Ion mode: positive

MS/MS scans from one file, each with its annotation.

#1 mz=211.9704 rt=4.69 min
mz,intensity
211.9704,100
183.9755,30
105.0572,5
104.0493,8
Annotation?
Ion formula C8H7BrNO+; adduct and structure open.
Possible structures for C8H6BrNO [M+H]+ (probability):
  4-bromo-1,3-dihydroindol-2-one, O=C1Cc2c(Br)cccc2N1 0.04
  5-Bromooxindole, O=C1Cc2cc(Br)ccc2N1 0.04
  7-bromo-1,3-dihydroindol-2-one, O=C1Cc2cccc(Br)c2N1 0.03
  other 0.89

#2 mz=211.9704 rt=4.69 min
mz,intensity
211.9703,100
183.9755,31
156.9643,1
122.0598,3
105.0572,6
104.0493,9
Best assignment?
Ion formula C8H7BrNO+; adduct and structure open.

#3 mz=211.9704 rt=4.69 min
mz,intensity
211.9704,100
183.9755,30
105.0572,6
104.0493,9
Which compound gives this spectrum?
Ion formula C8H7BrNO+; adduct and structure open.
Possible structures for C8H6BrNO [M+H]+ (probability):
  4-bromo-1,3-dihydroindol-2-one, O=C1Cc2c(Br)cccc2N1 0.04
  5-Bromooxindole, O=C1Cc2cc(Br)ccc2N1 0.04
  7-bromo-1,3-dihydroindol-2-one, O=C1Cc2cccc(Br)c2N1 0.03
  other 0.89

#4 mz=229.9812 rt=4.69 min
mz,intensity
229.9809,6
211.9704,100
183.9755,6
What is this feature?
C8H9BrNO2+; most likely C8H8BrNO2 as [M+H]+. No structure assigned. Likely class: Benzene and substituted derivatives.
Possible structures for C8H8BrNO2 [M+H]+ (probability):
  2-amino-3-bromo-5-methylbenzoic acid, Cc1cc(Br)c(N)c(C(=O)O)c1 0.07
  2-amino-5-bromo-3-methylbenzoic acid, Cc1cc(Br)cc(C(=O)O)c1N 0.06
  other 0.87

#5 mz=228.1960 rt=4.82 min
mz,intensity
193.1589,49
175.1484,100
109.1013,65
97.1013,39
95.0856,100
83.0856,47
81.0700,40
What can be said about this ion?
Ion formula C13H26NO2+; adduct and structure open.

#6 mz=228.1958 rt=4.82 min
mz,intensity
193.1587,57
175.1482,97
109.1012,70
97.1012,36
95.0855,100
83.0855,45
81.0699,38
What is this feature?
Ion formula C13H26NO2+; adduct and structure open.

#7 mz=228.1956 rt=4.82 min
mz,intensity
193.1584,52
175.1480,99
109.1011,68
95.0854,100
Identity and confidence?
Ion formula C13H26NO2+; adduct and structure open.

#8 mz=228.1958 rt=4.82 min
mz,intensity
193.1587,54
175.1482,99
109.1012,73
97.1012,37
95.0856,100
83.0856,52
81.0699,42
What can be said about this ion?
Ion formula C13H26NO2+; adduct and structure open.

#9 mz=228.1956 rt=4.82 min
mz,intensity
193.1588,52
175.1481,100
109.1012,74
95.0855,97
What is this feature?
Ion formula C13H26NO2+; adduct and structure open.

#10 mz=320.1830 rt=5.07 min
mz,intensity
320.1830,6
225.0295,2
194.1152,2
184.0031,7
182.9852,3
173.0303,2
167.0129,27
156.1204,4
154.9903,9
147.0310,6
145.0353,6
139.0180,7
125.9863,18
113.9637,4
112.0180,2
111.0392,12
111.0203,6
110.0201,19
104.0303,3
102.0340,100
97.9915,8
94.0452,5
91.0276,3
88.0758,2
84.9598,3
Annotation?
No annotation.

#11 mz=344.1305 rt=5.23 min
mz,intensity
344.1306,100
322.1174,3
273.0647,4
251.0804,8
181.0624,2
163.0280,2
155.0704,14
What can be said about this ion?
Unknown.

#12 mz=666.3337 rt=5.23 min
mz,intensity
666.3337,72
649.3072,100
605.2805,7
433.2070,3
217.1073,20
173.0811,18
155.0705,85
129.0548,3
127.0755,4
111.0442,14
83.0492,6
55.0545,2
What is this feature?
C30H52NO15+; most likely C30H48O15 as [M+NH4]+. No structure assigned. Likely class: Carboxylic acids and derivatives.
Possible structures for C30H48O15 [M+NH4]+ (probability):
  O=C1CCCCC(=O)OCCOCCOC(=O)CCCCC(=O)OCCOCCOC(=O)CCCCC(=O)OCCOCCO1 (in silico) 0.21
  other 0.79

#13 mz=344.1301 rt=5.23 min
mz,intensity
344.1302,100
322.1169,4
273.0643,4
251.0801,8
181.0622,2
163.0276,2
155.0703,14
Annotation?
Unknown.

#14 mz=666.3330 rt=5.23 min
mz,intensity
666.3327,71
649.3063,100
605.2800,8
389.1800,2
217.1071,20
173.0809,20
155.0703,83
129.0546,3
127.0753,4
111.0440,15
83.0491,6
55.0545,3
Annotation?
C30H52NO15+; most likely C30H48O15 as [M+NH4]+. No structure assigned. Likely class: Carboxylic acids and derivatives.
Possible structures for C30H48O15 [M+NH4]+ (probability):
  O=C1CCCCC(=O)OCCOCCOC(=O)CCCCC(=O)OCCOCCOC(=O)CCCCC(=O)OCCOCCO1 (in silico) 0.21
  other 0.79

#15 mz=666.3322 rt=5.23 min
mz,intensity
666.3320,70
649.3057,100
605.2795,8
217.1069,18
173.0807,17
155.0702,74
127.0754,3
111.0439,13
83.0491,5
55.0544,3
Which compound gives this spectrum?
C30H52NO15+; most likely C30H48O15 as [M+NH4]+. No structure assigned. Likely class: Carboxylic acids and derivatives.
Possible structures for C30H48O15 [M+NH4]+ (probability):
  O=C1CCCCC(=O)OCCOCCOC(=O)CCCCC(=O)OCCOCCOC(=O)CCCCC(=O)OCCOCCO1 (in silico) 0.21
  other 0.79

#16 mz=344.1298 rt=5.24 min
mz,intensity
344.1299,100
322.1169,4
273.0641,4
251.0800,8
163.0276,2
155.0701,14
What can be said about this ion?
Unknown.

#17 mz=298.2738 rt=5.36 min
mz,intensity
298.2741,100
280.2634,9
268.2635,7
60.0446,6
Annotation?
C18H36NO2+; most likely C18H35NO2 as [M+H]+. No structure assigned.
Possible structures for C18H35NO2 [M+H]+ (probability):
  3-dehydrosphingosine, CCCCCCCCCCCCCC=CC(=O)C(N)CO 0.36
  4-amino-2-[(E)-tetradec-1-enyl]oxolan-3-ol, CCCCCCCCCCCCC=CC1OCC(N)C1O 0.08
  other 0.56

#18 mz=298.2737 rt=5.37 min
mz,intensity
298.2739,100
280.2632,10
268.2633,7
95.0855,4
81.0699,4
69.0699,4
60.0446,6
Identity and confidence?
Ion formula C18H36NO2+; adduct and structure open.
